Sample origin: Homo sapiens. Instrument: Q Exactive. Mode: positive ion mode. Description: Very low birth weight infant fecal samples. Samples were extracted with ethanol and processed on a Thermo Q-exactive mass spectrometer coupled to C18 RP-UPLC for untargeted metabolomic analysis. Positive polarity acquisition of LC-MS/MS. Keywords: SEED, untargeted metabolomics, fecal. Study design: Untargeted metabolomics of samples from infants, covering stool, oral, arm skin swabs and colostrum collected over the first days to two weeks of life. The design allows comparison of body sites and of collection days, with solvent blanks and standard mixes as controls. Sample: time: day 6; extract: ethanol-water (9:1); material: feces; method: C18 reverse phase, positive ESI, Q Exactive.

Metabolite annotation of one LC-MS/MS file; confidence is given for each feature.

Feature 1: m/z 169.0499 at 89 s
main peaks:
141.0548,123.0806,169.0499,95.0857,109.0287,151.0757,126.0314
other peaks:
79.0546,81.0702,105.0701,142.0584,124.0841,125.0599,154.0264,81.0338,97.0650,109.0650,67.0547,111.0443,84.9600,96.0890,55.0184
Ion C8H9O4+, likely [M+H]+ of C8H8O4; structure open.
Assigned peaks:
169.0499 = precursor
141.0548 = C7H9O3+ (CO lost)
126.0314 = C6H6O3+•
125.0599 = C7H9O2+ (CO2 lost)
109.0287 = C6H5O2+ (C2H4O2 lost)
97.0650 = C6H9O+ (C2O3 lost)
81.0702 = C6H9+ (C2O4 lost)
81.0338 = C5H5O+ (C3H4O3 lost)
79.0546 = C6H7+ (C2H2O4 lost)
Structure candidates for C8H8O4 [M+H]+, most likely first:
18% 2,6-Dimethoxyquinone, COC1=CC(=O)C=C(OC)C1=O
14% 2,5-Dimethoxy-1,4-benzoquinone, COC1=CC(=O)C(OC)=CC1=O
5% 4,5-dimethoxycyclohexa-3,5-diene-1,2-dione, COC1=CC(=O)C(=O)C=C1OC
4% 3,5-dimethoxycyclohexa-3,5-diene-1,2-dione, COC1=CC(=O)C(=O)C(OC)=C1
59% none of these

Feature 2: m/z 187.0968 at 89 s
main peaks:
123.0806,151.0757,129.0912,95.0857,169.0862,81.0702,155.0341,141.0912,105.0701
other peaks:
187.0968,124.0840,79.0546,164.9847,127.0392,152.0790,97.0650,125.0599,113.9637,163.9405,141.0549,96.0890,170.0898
The ion is C9H15O4+.
Assigned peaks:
187.0968 = precursor
169.0862 = C9H13O3+ (H2O lost)
151.0757 = C9H11O2+ (2 H2O lost)
141.0912 = C8H13O2+ (CH2O2 lost)
129.0912 = C7H13O2+ (C2H2O2 lost)
127.0392 = C6H7O3+ (C3H8O lost)
123.0806 = C8H11O+ (CH2O2 + H2O lost)
105.0701 = C8H9+ (CH6O4 lost)
95.0857 = C7H11+ (C2H4O4 lost)
81.0702 = C6H9+
79.0546 = C6H7+

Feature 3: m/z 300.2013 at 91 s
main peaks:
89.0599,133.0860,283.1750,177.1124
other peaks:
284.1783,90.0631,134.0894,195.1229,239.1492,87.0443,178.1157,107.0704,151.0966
C12H26O7, seen as [M+NH4]+; assigned to Hexaethylene glycol, OCCOCCOCCOCCOCCOCCO.
Assigned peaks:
283.1750 = C12H27O7+ (NH3 lost)
133.0860 = C6H13O3+ from *CCOCCOCCO
89.0599 = C4H9O2+ from *CCOCCO
Structure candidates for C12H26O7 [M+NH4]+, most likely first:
94% Hexaethylene glycol, OCCOCCOCCOCCOCCOCCO
6% none of these

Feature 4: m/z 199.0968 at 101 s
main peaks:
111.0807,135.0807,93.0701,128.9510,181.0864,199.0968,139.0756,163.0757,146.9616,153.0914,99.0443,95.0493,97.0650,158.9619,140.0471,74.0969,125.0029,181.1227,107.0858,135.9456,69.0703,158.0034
The ion is C10H15O4+.
Assigned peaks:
199.0968 = precursor
181.0864 = C10H13O3+ (H2O lost)
163.0757 = C10H11O2+ (2 H2O lost)
153.0914 = C9H13O2+ (CH2O2 lost)
140.0471 = C7H8O3+•
139.0756 = C8H11O2+ (C2H4O2 lost)
135.0807 = C9H11O+ (CH2O2 + H2O lost)
111.0807 = C7H11O+ (C3H4O3 lost)
107.0858 = C8H11+ (C2H4O4 lost)
99.0443 = C5H7O2+
97.0650 = C6H9O+
95.0493 = C6H7O+
93.0701 = C7H9+
69.0703 = C5H9+

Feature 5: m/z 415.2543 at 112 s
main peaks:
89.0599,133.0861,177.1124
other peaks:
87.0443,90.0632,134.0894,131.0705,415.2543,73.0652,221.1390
Formula C18H38O10, ion [M+H]+. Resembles Nonaethylene glycol (OCCOCCOCCOCCOCCOCCOCCOCCOCCO) but not peak for peak; possibly an isomer.
Assigned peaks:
415.2543 = precursor
221.1390 = C10H21O5+
177.1124 = C8H17O4+
133.0861 = C6H13O3+
131.0705 = C6H11O3+
89.0599 = C4H9O2+
87.0443 = C4H7O2+

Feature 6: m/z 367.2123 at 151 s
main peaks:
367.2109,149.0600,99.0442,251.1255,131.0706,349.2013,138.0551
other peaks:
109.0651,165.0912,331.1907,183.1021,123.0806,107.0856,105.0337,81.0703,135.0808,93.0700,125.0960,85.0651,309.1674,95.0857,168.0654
The ion is C20H31O6+.
Assigned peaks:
367.2109 = precursor
349.2013 = C20H29O5+ (H2O lost)
331.1907 = C20H27O4+ (2 H2O lost)
183.1021 = C10H15O3+
165.0912 = C10H13O2+
149.0600 = C9H9O2+
135.0808 = C9H11O+
131.0706 = C6H11O3+
125.0960 = C8H13O+
123.0806 = C8H11O+
109.0651 = C7H9O+
107.0856 = C8H11+
105.0337 = C7H5O+
99.0442 = C5H7O2+
95.0857 = C7H11+
93.0700 = C7H9+
85.0651 = C5H9O+
81.0703 = C6H9+

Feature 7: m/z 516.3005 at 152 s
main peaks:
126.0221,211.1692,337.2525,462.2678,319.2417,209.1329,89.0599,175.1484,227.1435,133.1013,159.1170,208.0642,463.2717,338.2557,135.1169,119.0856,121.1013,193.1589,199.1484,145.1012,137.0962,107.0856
[M+H]+ of C26H45NO7S. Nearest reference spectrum Taurocholic acid, CC(CCC(=O)NCCS(=O)(=O)O)C1CCC2C3C(O)CC4CC(O)CCC4(C)C3CC(O)C12C; the fit is partial, so an isomer is as likely.
Assigned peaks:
462.2678 = C26H40NO4S+ (3 H2O lost)
337.2525 = C24H33O+
319.2417 = C24H31+
227.1435 = C16H19O+
209.1329 = C16H17+
208.0642 = C7H14NO4S+
199.1484 = C15H19+
159.1170 = C12H15+
145.1012 = C11H13+
135.1169 = C10H15+
133.1013 = C10H13+
126.0221 = C2H8NO3S+
121.1013 = C9H13+
119.0856 = C9H11+
107.0856 = C8H11+

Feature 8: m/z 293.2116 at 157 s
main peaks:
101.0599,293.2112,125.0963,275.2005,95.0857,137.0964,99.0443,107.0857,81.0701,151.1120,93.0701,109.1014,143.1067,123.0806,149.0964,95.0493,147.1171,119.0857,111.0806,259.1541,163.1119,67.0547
The ion is C18H29O3+.
Assigned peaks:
293.2112 = precursor
275.2005 = C18H27O2+ (H2O lost)
163.1119 = C11H15O+
151.1120 = C10H15O+
149.0964 = C10H13O+
147.1171 = C11H15+
143.1067 = C8H15O2+
137.0964 = C9H13O+
125.0963 = C8H13O+
123.0806 = C8H11O+
119.0857 = C9H11+
111.0806 = C7H11O+
109.1014 = C8H13+
107.0857 = C8H11+
101.0599 = C5H9O2+
99.0443 = C5H7O2+
95.0857 = C7H11+
95.0493 = C6H7O+
93.0701 = C7H9+
81.0701 = C6H9+
67.0547 = C5H7+
